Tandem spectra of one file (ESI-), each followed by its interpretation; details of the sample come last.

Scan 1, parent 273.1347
m/z 59.014: 55 C2H3O2-, 83.050: 3, 109.066: 1, 125.097: 6 C8H13O- (loss of C5H8O5), 137.097: 24 C9H13O- (loss of C4H8O5), 153.092: 26 C9H13O2- (loss of C4H8O4), 155.108: 15 C9H15O2- (loss of C4H6O4), 171.103: 5 C9H15O3- (loss of C4H6O3), 181.087: 7 C10H13O3- (loss of C3H8O3), 185.119: 5 C10H17O3- (loss of C3H4O3), 199.098: 6 C10H15O4- (loss of C3H6O2), 213.113: 11 C11H17O4- (loss of C2H4O2), 231.124: 100 C11H19O5- (loss of C2H2O), 232.128: 3.
Identity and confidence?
Composition C13H21O6-; not identified further. CE 27.5.

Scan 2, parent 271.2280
m/z 55.019: 1, 59.014: 1, 105.864: 1, 117.885: 1, 197.191: 1, 200.833: 1, 208.099: 1, 223.207: 4 C15H27O- (loss of CH4O2), 225.223: 55 C15H29O- (loss of CH2O2), 226.226: 3, 253.217: 1, 271.228: 100 C16H31O3- (precursor).
Which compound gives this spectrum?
Composition C16H31O3-; not identified further. CE 27.5.

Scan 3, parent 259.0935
m/z 70.030: 31 C3H4NO- (loss of C7H11NO5), 72.009: 66 C2H2NO2- (loss of C8H13NO4), 96.045: 27 C5H6NO- (loss of C5H9NO5), 98.025: 27 C4H4NO2- (loss of C6H11NO4), 100.041: 13 C4H6NO2- (loss of C6H9NO4), 138.056: 13 C7H8NO2- (loss of C3H7NO4), 143.046: 18 C5H7N2O3- (loss of C5H8O3), 144.030: 100 C5H6NO4- (loss of C5H9NO2), 150.056: 20 C8H8NO2- (loss of C2H7NO4), 167.083: 20 C8H11N2O2- (loss of C2H4O4), 179.083: 15 C9H11N2O2- (loss of CH4O4), 180.066: 17 C9H10NO3- (loss of CH5NO3), 241.083: 66 C10H13N2O5- (loss of H2O), 259.094: 70 C10H15N2O6- (precursor).
Identity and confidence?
Likely formula C10H16N2O6 ([M-H]-, ion C10H15N2O6-). CE 27.5.
Possible structures for C10H16N2O6 [M-H]- (probability): NC(CC(O)C(=O)NC1=C(CO)COC1)C(=O)O 0.13; Oxypinnatanine, NC(CC(O)C(=O)NC1OCC=C1CO)C(=O)O 0.09; not listed 0.78

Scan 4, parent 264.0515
m/z 111.009: 14 C5H3O3- (loss of C7H7NO3), 124.017: 100 C6H4O3-•, 125.025: 13 C6H5O3- (loss of C6H5NO3), 127.004: 6 C5H3O4- (loss of C7H7NO2), 136.988: 7, 139.004: 14, 140.012: 22 C6H4O4-•, 168.007: 47 C7H4O5-•, 169.014: 27 C7H5O5- (loss of C5H5NO), 190.051: 18 C10H8NO3- (loss of C2H2O3), 193.051: 12 C10H9O4- (loss of C2HNO2), 202.051: 7 C11H8NO3- (loss of CH2O3), 220.062: 11 C11H10NO4- (loss of CO2), 264.051: 44 C12H10NO6- (precursor).
Best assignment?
Likely formula C12H11NO6 ([M-H]-, ion C12H10NO6-). Class: Benzene and substituted derivatives. CE 27.5.

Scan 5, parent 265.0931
m/z 57.035: 3 C3H5O-, 59.014: 55 C2H3O2-, 71.014: 21 C3H3O2- (loss of C7H14O6), 85.030: 23 C4H5O2- (loss of C6H12O6), 87.009: 1, 89.025: 24 C3H5O3- (loss of C7H12O5), 95.014: 2, 101.025: 17 C4H5O3- (loss of C6H12O5), 103.040: 36 C4H7O3- (loss of C6H10O5), 113.025: 9 C5H5O3- (loss of C5H12O5), 119.035: 12 C4H7O4- (loss of C6H10O4), 168.015: 1, 179.056: 2, 265.093: 100 C10H17O8- (precursor).
Which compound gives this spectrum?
Likely formula C10H18O8 ([M-H]-, ion C10H17O8-). CE 27.5.
Possible structures for C10H18O8 [M-H]- (probability): CC(C)(OC1OC(CO)C(O)C(O)C1O)C(=O)O 0.23; not listed 0.77

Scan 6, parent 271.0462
m/z 59.014: 8 C2H3O2-, 72.993: 59 C2HO3- (loss of C9H10O5), 109.030: 77 C6H5O2- (loss of C5H6O6), 123.045: 100 C7H7O2- (loss of C4H4O6), 124.017: 8, 151.040: 12 C8H7O3- (loss of C3H4O5), 163.040: 8 C9H7O3- (loss of C2H4O5), 169.014: 8, 181.051: 49 C9H9O4- (loss of C2H2O4), 191.035: 13 C10H7O4- (loss of CH4O4), 195.030: 15 C9H7O5- (loss of C2H4O3), 211.025: 14, 253.036: 14, 271.046: 81 C11H11O8- (precursor).
What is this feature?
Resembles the [M-H]- spectrum of Piscidic Acid (O=C(O)C(O)C(O)(Cc1ccc(O)cc1)C(=O)O, m/z 255.0510); the precursor differs by +O. Formula C11H12O8, [M-H]-. Reads as an extra oxygen (hydroxylated or oxidized form). The formula is firmer than the structure. CE 27.5.

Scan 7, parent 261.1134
m/z 97.066: 10 C6H9O- (loss of C9H8O3), 146.038: 9, 163.040: 8 C9H7O3- (loss of C6H10O), 164.048: 25 C9H8O3-•, 174.069: 8, 175.076: 23 C11H11O2- (loss of C4H6O2), 188.048: 39 C11H8O3-•, 189.056: 30 C11H9O3- (loss of C4H8O), 203.072: 18 C12H11O3- (loss of C3H6O), 204.079: 23 C12H12O3-•, 214.064: 18 C13H10O3-•, 217.087: 89 C13H13O3- (loss of C2H4O), 243.103: 26 C15H15O3- (loss of H2O), 261.113: 100 C15H17O4- (precursor).
What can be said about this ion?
Composition C15H17O4-; not identified further. CE 27.5.

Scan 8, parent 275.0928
m/z 158.037: 4, 159.045: 8 C10H7O2- (loss of C5H8O3), 172.053: 16 C11H8O2-•, 173.061: 12 C11H9O2- (loss of C4H6O3), 174.069: 3, 187.041: 7, 187.077: 100 C12H11O2- (loss of C3H4O3), 188.080: 4, 201.056: 15 C12H9O3- (loss of C3H6O2), 202.064: 25 C12H10O3-•, 213.092: 13 C14H13O2- (loss of CH2O3), 215.071: 4, 231.103: 33 C14H15O3- (loss of CO2), 275.093: 10 C15H15O5- (precursor).
Which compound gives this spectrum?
Composition C15H15O5-; not identified further. CE 27.5.

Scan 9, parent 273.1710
m/z 59.014: 1 C2H3O2-, 83.014: 4 C4H3O2- (loss of C10H22O3), 84.022: 2, 125.097: 5 C8H13O- (loss of C6H12O4), 127.113: 1 C8H15O- (loss of C6H10O4), 163.113: 2 C11H15O- (loss of C3H10O4), 171.103: 4 C9H15O3- (loss of C5H10O2), 191.108: 3 C12H15O2- (loss of C2H10O3), 209.119: 4 C12H17O3- (loss of C2H8O2), 226.121: 1 C12H18O4-•, 231.160: 2 C12H23O4- (loss of C2H2O), 241.145: 2 C13H21O4- (loss of CH4O), 243.161: 2 C13H23O4- (loss of CH2O), 273.171: 100 C14H25O5- (precursor).
Annotation?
Composition C14H25O5-; not identified further. CE 27.5.

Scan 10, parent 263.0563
m/z 71.014: 15 C3H3O2- (loss of C10H8O4), 103.055: 6 C8H7- (loss of C5H4O6), 115.004: 7 C4H3O4- (loss of C9H8O2), 147.045: 100 C9H7O2- (loss of C4H4O4), 147.103: 1, 148.049: 1, 231.102: 1.
Identity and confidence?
Likely formula C13H12O6 ([M-H]-, ion C13H11O6-). Class: Cinnamic acids and derivatives. CE 27.5.
Possible structures for C13H12O6 [M-H]- (probability): 2-[(E)-3-phenylprop-2-enoyl]oxybutanedioic acid, O=C(O)CC(OC(=O)C=Cc1ccccc1)C(=O)O (in silico) 0.19; not listed 0.81

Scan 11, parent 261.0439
m/z 59.014: 5 C2H3O2-, 73.030: 7 C3H5O2- (loss of C7H8O4S), 79.957: 38, 80.917: 10, 80.965: 17 HO3S- (loss of C10H12O3), 172.992: 7 C6H5O4S- (loss of C4H8O2), 181.087: 12 C10H13O3- (loss of SO3), 188.015: 6 C7H8O4S-•, 201.113: 3, 217.054: 5 C9H13O4S- (loss of CO2), 217.087: 5, 242.949: 4, 243.033: 8 C10H11O5S- (loss of H2O), 261.044: 100 C10H13O6S- (precursor).
What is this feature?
Likely formula C10H14O6S ([M-H]-, ion C10H13O6S-). CE 27.5.

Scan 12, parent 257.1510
m/z 58.030: 57 C2H4NO- (loss of C10H17NO3), 74.025: 5 C2H4NO2- (loss of C10H17NO2), 82.030: 3 C4H4NO- (loss of C8H17NO3), 84.046: 12 C4H6NO- (loss of C8H15NO3), 128.035: 8 C5H6NO3- (loss of C7H15NO), 128.108: 5 C7H14NO- (loss of C5H7NO3), 141.104: 2, 154.124: 4 C9H16NO- (loss of C3H5NO3), 169.135: 2, 171.150: 27 C9H19N2O- (loss of C3H2O3), 197.130: 54 C10H17N2O2- (loss of C2H4O2), 213.161: 14 C11H21N2O2- (loss of CO2), 215.140: 47 C10H19N2O3- (loss of C2H2O), 257.151: 100 C12H21N2O4- (precursor).
Best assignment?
Composition C12H21N2O4-; not identified further. Class: Carboxylic acids and derivatives. CE 27.5.

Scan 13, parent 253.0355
m/z 59.014: 4, 72.993: 5 C2HO3- (loss of C9H8O4), 83.014: 7 C4H3O2- (loss of C7H6O5), 85.030: 7 C4H5O2- (loss of C7H4O5), 87.009: 100 C3H3O3- (loss of C8H6O4), 93.035: 20 C6H5O- (loss of C5H4O6), 95.050: 3, 103.004: 4, 108.022: 12 C6H4O2-•, 121.030: 14 C7H5O2- (loss of C4H4O5), 123.045: 13 C7H7O2- (loss of C4H2O5), 137.061: 4 C8H9O2- (loss of C3O5), 165.056: 21 C9H9O3- (loss of C2O4), 253.036: 10 C11H9O7- (precursor).
What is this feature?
Likely formula C11H10O7 ([M-H]-, ion C11H9O7-). CE 27.5.

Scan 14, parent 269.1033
m/z 123.009: 6, 123.045: 16 C7H7O2- (loss of C6H10O4), 135.045: 34 C8H7O2- (loss of C5H10O4), 147.045: 20 C9H7O2- (loss of C4H10O4), 161.061: 8 C10H9O2- (loss of C3H8O4), 180.079: 100 C10H12O3-•, 192.079: 92 C11H12O3-•, 193.087: 13 C11H13O3- (loss of C2H4O3), 195.103: 34 C11H15O3- (loss of C2H2O3), 207.103: 53 C12H15O3- (loss of CH2O3), 210.090: 28 C11H14O4-•, 225.113: 65 C12H17O4- (loss of CO2), 239.092: 8 C12H15O5- (loss of CH2O), 269.103: 11 C13H17O6- (precursor).
Which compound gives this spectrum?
Likely formula C13H18O6 ([M-H]-, ion C13H17O6-). CE 27.5.

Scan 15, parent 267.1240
m/z 57.035: 3, 59.014: 100 C2H3O2-, 71.050: 2, 79.958: 2, 87.009: 2, 93.035: 1, 137.025: 2, 161.134: 3, 163.114: 1, 207.104: 2, 223.134: 35 C13H19O3- (loss of CO2), 224.138: 2, 236.097: 1, 267.126: 5 C14H19O5- (precursor).
Annotation?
Likely formula C14H20O5 ([M-H]-, ion C14H19O5-). CE 27.5.

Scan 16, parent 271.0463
m/z 72.993: 58 C2HO3- (loss of C9H10O5), 109.030: 78 C6H5O2- (loss of C5H6O6), 123.045: 99 C7H7O2- (loss of C4H4O6), 124.017: 14 C6H4O3-•, 125.025: 10 C6H5O3- (loss of C5H6O5), 151.040: 11 C8H7O3- (loss of C3H4O5), 169.014: 11 C7H5O5- (loss of C4H6O3), 181.051: 50 C9H9O4- (loss of C2H2O4), 191.035: 13 C10H7O4- (loss of CH4O4), 195.030: 15 C9H7O5- (loss of C2H4O3), 211.025: 34 C9H7O6- (loss of C2H4O2), 253.036: 12 C11H9O7- (loss of H2O), 254.046: 18, 271.046: 100 C11H11O8- (precursor).
Which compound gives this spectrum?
Composition C11H11O8-; not identified further. CE 27.5.

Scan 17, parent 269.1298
m/z 120.046: 3 C7H6NO- (loss of C9H11NO), 152.012: 2, 186.956: 1, 211.088: 4 C13H11N2O- (loss of C3H6O), 211.134: 1, 225.068: 1 C13H9N2O2- (loss of C3H8), 225.104: 6 C14H13N2O- (loss of C2H4O), 226.111: 1, 239.083: 4 C14H11N2O2- (loss of C2H6), 241.135: 4 C15H17N2O- (loss of CO), 251.120: 1 C16H15N2O- (loss of H2O), 253.098: 3 C15H13N2O2- (loss of CH4), 254.106: 16 C15H14N2O2-•, 269.130: 100 C16H17N2O2- (precursor).
Annotation?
Likely formula C16H18N2O2 ([M-H]-, ion C16H17N2O2-). CE 27.5.

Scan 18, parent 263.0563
m/z 59.014: 1, 71.014: 25 C3H3O2- (loss of C10H8O4), 95.994: 1, 103.055: 3, 115.004: 8 C4H3O4- (loss of C9H8O2), 147.045: 100 C9H7O2- (loss of C4H4O4), 148.049: 2, 186.068: 1, 187.078: 1, 200.084: 2, 215.107: 3, 245.119: 2.
Annotation?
Likely formula C13H12O6 ([M-H]-, ion C13H11O6-). Class: Cinnamic acids and derivatives. CE 27.5.
Possible structures for C13H12O6 [M-H]- (probability): 2-[(E)-3-phenylprop-2-enoyl]oxybutanedioic acid, O=C(O)CC(OC(=O)C=Cc1ccccc1)C(=O)O (in silico) 0.19; not listed 0.81

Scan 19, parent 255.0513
m/z 87.009: 22 C3H3O3- (loss of C8H8O4), 122.037: 3, 123.045: 100 C7H7O2- (loss of C4H4O5), 124.048: 2, 148.053: 2, 149.061: 22 C9H9O2- (loss of C2H2O5), 150.032: 4, 151.040: 2, 165.056: 16 C9H9O3- (loss of C2H2O4), 193.051: 13 C10H9O4- (loss of CH2O3), 195.030: 20 C9H7O5- (loss of C2H4O2), 219.030: 2, 237.040: 2, 255.051: 56 C11H11O7- (precursor).
Best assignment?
Composition C11H11O7-; not identified further. Class: Phenylpropanoic acids. CE 27.5.

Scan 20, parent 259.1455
m/z 96.960: 1, 120.046: 2, 121.054: 4, 122.061: 3, 124.077: 8 C7H10NO- (loss of C8H9NO), 134.061: 3, 135.070: 1, 136.077: 100 C8H10NO- (loss of C7H9NO), 137.061: 2, 137.081: 2, 138.093: 2, 216.139: 2, 230.106: 1, 259.145: 9 C15H19N2O2- (precursor).
Identity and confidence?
Likely formula C15H20N2O2 ([M-H]-, ion C15H19N2O2-). CE 27.5.

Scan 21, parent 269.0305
m/z 59.014: 4, 109.030: 100 C6H5O2- (loss of C5H4O6), 121.030: 6 C7H5O2- (loss of C4H4O6), 123.045: 17 C7H7O2- (loss of C4H2O6), 135.045: 4, 140.012: 5, 145.030: 4 C9H5O2- (loss of C2H4O6), 151.041: 8 C8H7O3- (loss of C3H2O5), 163.041: 5 C9H7O3- (loss of C2H2O5), 168.007: 23 C7H4O5-•, 181.051: 32 C9H9O4- (loss of C2O4), 196.001: 5, 197.009: 3, 269.027: 23.
Which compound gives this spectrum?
Likely formula C11H10O8 ([M-H]-, ion C11H9O8-). CE 27.5.

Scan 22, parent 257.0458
m/z 157.066: 7 C11H9O- (loss of C3O4), 159.045: 9 C10H7O2- (loss of C4H2O3), 173.061: 7 C11H9O2- (loss of C3O3), 185.025: 21, 185.061: 7 C12H9O2- (loss of C2O3), 187.040: 7 C11H7O3- (loss of C3H2O2), 201.056: 9 C12H9O3- (loss of C2O2), 211.040: 7 C13H7O3- (loss of CH2O2), 213.056: 15 C13H9O3- (loss of CO2), 214.027: 8, 215.035: 11 C12H7O4- (loss of C2H2O), 227.035: 7 C13H7O4- (loss of CH2O), 229.051: 19 C13H9O4- (loss of CO), 257.046: 100 C14H9O5- (precursor).
Identity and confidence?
Composition C14H9O5-; not identified further. CE 27.5.

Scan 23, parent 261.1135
m/z 59.014: 7 C2H3O2-, 161.025: 10 C9H5O3- (loss of C6H12O), 162.032: 13 C9H6O3-•, 163.040: 12 C9H7O3- (loss of C6H10O), 164.048: 19 C9H8O3-•, 175.040: 6 C10H7O3- (loss of C5H10O), 191.108: 11 C12H15O2- (loss of C3H2O2), 201.092: 14 C13H13O2- (loss of C2H4O2), 204.079: 10 C12H12O3-•, 217.087: 15 C13H13O3- (loss of C2H4O), 218.095: 8 C13H14O3-•, 219.103: 12 C13H15O3- (loss of C2H2O), 243.103: 7 C15H15O3- (loss of H2O), 261.113: 100 C15H17O4- (precursor).
Best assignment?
Composition C15H17O4-; not identified further. CE 27.5.

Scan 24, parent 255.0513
m/z 58.006: 8, 72.993: 54 C2HO3- (loss of C9H10O4), 87.009: 7 C3H3O3- (loss of C8H8O4), 93.035: 12 C6H5O- (loss of C5H6O6), 107.050: 18 C7H7O- (loss of C4H4O6), 123.045: 23 C7H7O2- (loss of C4H4O5), 133.030: 9 C8H5O2- (loss of C3H6O5), 135.045: 5 C8H7O2- (loss of C3H4O5), 147.046: 6 C9H7O2- (loss of C2H4O5), 149.061: 16 C9H9O2- (loss of C2H2O5), 165.056: 100 C9H9O3- (loss of C2H2O4), 179.035: 25 C9H7O4- (loss of C2H4O3), 193.051: 24 C10H9O4- (loss of CH2O3), 255.051: 76 C11H11O7- (precursor).
What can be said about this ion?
Level 2: Piscidic Acid | C11H12O7 | [M-H]- | O=C(O)C(O)C(O)(Cc1ccc(O)cc1)C(=O)O. CE 27.5.

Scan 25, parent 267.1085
m/z 55.019: 6 C3H3O-, 59.014: 100 C2H3O2-, 71.014: 76 C3H3O2- (loss of C7H16O6), 73.029: 22 C3H5O2- (loss of C7H14O6), 83.014: 9 C4H3O2- (loss of C6H16O6), 85.030: 31 C4H5O2- (loss of C6H14O6), 89.025: 35 C3H5O3- (loss of C7H14O5), 101.024: 63 C4H5O3- (loss of C6H14O5), 105.056: 13 C4H9O3- (loss of C6H10O5), 113.025: 30 C5H5O3- (loss of C5H14O5), 119.035: 12 C4H7O4- (loss of C6H12O4), 161.046: 34 C6H9O5- (loss of C4H10O3), 170.013: 7, 267.109: 34 C10H19O8- (precursor).
Identity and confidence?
Composition C10H19O8-; not identified further. CE 27.5.

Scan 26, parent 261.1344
m/z 59.014: 51 C2H3O2-, 73.030: 100 C3H5O2- (loss of C9H16O4), 79.957: 2, 80.917: 6, 109.066: 2, 125.098: 5 C8H13O- (loss of C4H8O5), 161.021: 2, 169.087: 4, 181.124: 2, 187.098: 47 C9H15O4- (loss of C3H6O2), 199.134: 11 C11H19O3- (loss of CH2O3), 201.113: 50 C10H17O4- (loss of C2H4O2), 243.124: 15 C12H19O5- (loss of H2O), 261.134: 90 C12H21O6- (precursor).
Identity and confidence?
Composition C12H21O6-; not identified further. CE 27.5.

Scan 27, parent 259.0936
m/z 70.066: 11 C4H8N- (loss of C6H7NO6), 72.009: 13 C2H2NO2- (loss of C8H13NO4), 82.030: 16 C4H4NO- (loss of C6H11NO5), 100.041: 14 C4H6NO2- (loss of C6H9NO4), 108.046: 11 C6H6NO- (loss of C4H9NO5), 114.056: 19 C5H8NO2- (loss of C5H7NO4), 123.057: 14 C6H7N2O- (loss of C4H8O5), 144.030: 100 C5H6NO4- (loss of C5H9NO2), 160.017: 13, 169.099: 10 C8H13N2O2- (loss of C2H2O4), 188.012: 10, 197.093: 55 C9H13N2O3- (loss of CH2O3), 215.104: 24 C9H15N2O4- (loss of CO2), 241.084: 12 C10H13N2O5- (loss of H2O).
Identity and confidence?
Likely formula C10H16N2O6 ([M-H]-, ion C10H15N2O6-). CE 27.5.
Possible structures for C10H16N2O6 [M-H]- (probability): NC(CC(O)C(=O)NC1=C(CO)COC1)C(=O)O 0.17; Oxypinnatanine, NC(CC(O)C(=O)NC1OCC=C1CO)C(=O)O 0.08; NC(CC(O)C(=O)O)C(=O)N1CCCC1C(=O)O (in silico) 0.05; 2-amino-2-(2-carboxypyrrolidin-1-yl)pentanedioic acid, NC(CCC(=O)O)(C(=O)O)N1CCCC1C(=O)O 0.03; not listed 0.67

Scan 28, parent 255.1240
m/z 55.019: 2, 59.014: 100 C2H3O2- (loss of C11H16O3), 87.009: 7, 87.045: 2 C4H7O2- (loss of C9H12O3), 123.045: 2 C7H7O2- (loss of C6H12O3), 135.082: 4 C9H11O- (loss of C4H8O4), 161.097: 10 C11H13O- (loss of C2H6O4), 163.076: 3, 165.055: 1, 179.108: 9 C11H15O2- (loss of C2H4O3), 193.124: 4 C12H17O2- (loss of CH2O3), 195.103: 2 C11H15O3- (loss of C2H4O2), 223.098: 3, 255.124: 17 C13H19O5- (precursor).
Identity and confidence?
Level 3: related to the [M-H-H2O]- ion of 1-[4,5-bis(hydroxymethyl)-3-methoxy-2-methylphenoxy]-3-methylbutane-2,3-diol, COc1c(C)c(OCC(O)C(C)(C)O)cc(CO)c1CO, with -C2H2 (-26.0157 Da). Ion formula C13H19O5-. The link is tentative. CE 27.5.

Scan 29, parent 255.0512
m/z 72.993: 24 C2HO3- (loss of C9H10O4), 87.009: 21 C3H3O3- (loss of C8H8O4), 93.035: 6 C6H5O- (loss of C5H6O6), 107.050: 8 C7H7O- (loss of C4H4O6), 122.038: 4, 123.045: 100 C7H7O2- (loss of C4H4O5), 147.045: 5 C9H7O2- (loss of C2H4O5), 149.061: 29 C9H9O2- (loss of C2H2O5), 150.032: 3, 165.056: 49 C9H9O3- (loss of C2H2O4), 179.035: 11 C9H7O4- (loss of C2H4O3), 193.051: 25 C10H9O4- (loss of CH2O3), 195.030: 20 C9H7O5- (loss of C2H4O2), 255.051: 74 C11H11O7- (precursor).
Identity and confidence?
Composition C11H11O7-; not identified further. CE 27.5.

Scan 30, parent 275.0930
m/z 158.037: 3, 159.045: 6 C10H7O2- (loss of C5H8O3), 172.053: 17 C11H8O2-•, 173.061: 11 C11H9O2- (loss of C4H6O3), 187.042: 6, 187.077: 100 C12H11O2- (loss of C3H4O3), 188.081: 4, 201.056: 11 C12H9O3- (loss of C3H6O2), 202.064: 24 C12H10O3-•, 203.108: 3, 213.092: 10 C14H13O2- (loss of CH2O3), 215.071: 5 C13H11O3- (loss of C2H4O2), 231.103: 28 C14H15O3- (loss of CO2), 275.093: 6 C15H15O5- (precursor).
What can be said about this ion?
Composition C15H15O5-; not identified further. CE 27.5.

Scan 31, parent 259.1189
m/z 59.014: 18 C2H3O2-, 137.097: 9 C9H13O- (loss of C3H6O5), 155.108: 100 C9H15O2- (loss of C3H4O4), 156.111: 3, 171.103: 21 C9H15O3- (loss of C3H4O3), 181.087: 2, 197.118: 1, 199.098: 33 C10H15O4- (loss of C2H4O2), 200.100: 1, 217.108: 93 C10H17O5- (loss of C2H2O), 218.111: 2, 259.119: 15 C12H19O6- (precursor).
What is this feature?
Composition C12H19O6-; not identified further. CE 27.5.

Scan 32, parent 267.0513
m/z 55.019: 3, 57.035: 3, 71.014: 1, 72.993: 4, 83.014: 4, 99.009: 38 C4H3O3- (loss of C8H8O4), 101.024: 6 C4H5O3- (loss of C8H6O4), 117.020: 14 C4H5O4- (loss of C8H6O3), 121.030: 46 C7H5O2- (loss of C5H6O5), 122.033: 1, 145.014: 100 C5H5O5- (loss of C7H6O2), 146.018: 1, 164.048: 2, 267.051: 2 C12H11O7- (precursor).
Best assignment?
Composition C12H11O7-; not identified further. CE 27.5.

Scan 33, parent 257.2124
m/z 106.071: 1, 108.860: 1, 125.024: 1, 173.821: 1, 209.191: 5 C14H25O- (loss of CH4O2), 211.207: 75 C14H27O- (loss of CH2O2), 212.210: 3, 257.213: 100 C15H29O3- (precursor).
Identity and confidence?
Composition C15H29O3-; not identified further. Class: Fatty Acyls. CE 27.5.

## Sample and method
Species named by the depositors: Stachyurus yunnanensis
Mass spectrometer: Q Exactive
Title: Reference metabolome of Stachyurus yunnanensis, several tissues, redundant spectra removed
